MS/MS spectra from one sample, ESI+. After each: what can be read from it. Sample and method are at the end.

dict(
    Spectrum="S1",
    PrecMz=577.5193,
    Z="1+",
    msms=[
    (577.5192, 100, "precursor"),
    (81.0700, 12, "C6H9+"),
    (95.0856, 10, "C7H11+"),
    (109.1012, 8, "C8H13+"),
    (71.0857, 8, "C5H11+"),
    (83.0856, 7, "C6H11+"),
    (57.0701, 6, "C4H9+"),
    (477.4175, 6),
    (338.6552, 5),
    (97.1015, 5, "C7H13+")
]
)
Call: Ion formula probably C37H69O4+.

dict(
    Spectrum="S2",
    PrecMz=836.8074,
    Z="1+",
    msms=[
    (563.5406, 100, "C37H71O3+"),
    (537.5205, 55),
    (71.0857, 38, "C5H11+"),
    (85.1011, 24, "C6H13+"),
    (577.5151, 23),
    (176.8690, 12),
    (164.8031, 10)
]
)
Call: Ion formula probably C53H106NO5+.

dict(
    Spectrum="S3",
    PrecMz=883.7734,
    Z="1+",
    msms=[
    (883.7729, 100, "precursor"),
    (599.5021, 10, "C37H68NaO4+"),
    (601.5239, 6),
    (627.5322, 5, "C39H72NaO4+"),
    (579.5396, 3),
    (577.5242, 2),
    (331.0339, 2),
    (67.9390, 1)
]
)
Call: Ion formula probably C55H104NaO6+.

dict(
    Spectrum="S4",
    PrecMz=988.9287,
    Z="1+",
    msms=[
    (689.6431, 100, "C45H85O4+"),
    (577.5189, 52, "C37H69O4+"),
    (605.5460, 29),
    (661.6124, 23, "C43H81O4+"),
    (687.6271, 20, "C45H83O4+"),
    (358.0889, 17),
    (588.1713, 17),
    (325.9683, 16),
    (251.2367, 15, "C17H31O+"),
    (372.1577, 14)
]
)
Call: Ion formula probably C63H122NO6+.

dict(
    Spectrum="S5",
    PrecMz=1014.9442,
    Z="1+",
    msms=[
    (715.6630, 100, "C47H87O4+"),
    (603.5381, 78),
    (687.6234, 22),
    (447.2762, 17),
    (703.9078, 17),
    (515.9697, 17),
    (869.9089, 17, "C60H117O2+ loss of C5H7NO4"),
    (377.3812, 17),
    (650.9591, 16),
    (952.2734, 16)
]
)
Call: [M+NH4]+ of TG 62:3, C65H120O6 (rule-based lipid annotation).

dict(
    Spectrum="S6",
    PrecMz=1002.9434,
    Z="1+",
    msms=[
    (88.1121, 100),
    (862.8994, 4, "C57H116NO3+ loss of C7H8O3"),
    (943.8367, 4),
    (627.9373, 4),
    (90.0771, 4),
    (474.3066, 4),
    (314.8138, 4),
    (110.9747, 3),
    (92.9228, 3)
]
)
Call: The ion is C64H124NO6+. Estimated probability 0.94.

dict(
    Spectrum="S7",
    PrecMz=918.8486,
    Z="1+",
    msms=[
    (619.5640, 100, "C40H75O4+"),
    (591.5355, 32, "C38H71O4+"),
    (136.8845, 20),
    (128.1644, 18),
    (74.0919, 17)
]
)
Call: C58H112NO6+; most likely C58H108O6 as [M+NH4]+. No structure assigned. Class: Glycerolipids. Estimated probability 0.95.

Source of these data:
Species: Homo sapiens
Instrument: Thermo Q Exactive Orbitrap
Preparation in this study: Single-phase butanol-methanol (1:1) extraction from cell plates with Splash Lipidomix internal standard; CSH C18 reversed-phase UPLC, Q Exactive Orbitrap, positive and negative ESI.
Strain: LNCaP AI
Method: positive polarity, reversed-phase C18
Extract: butanol-methanol (1:1)
Material: LNCaP AI cells
Sample: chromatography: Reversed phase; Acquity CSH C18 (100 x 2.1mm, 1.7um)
Study: THEM6-mediated lipid remodelling sustains stress resistance in cancer
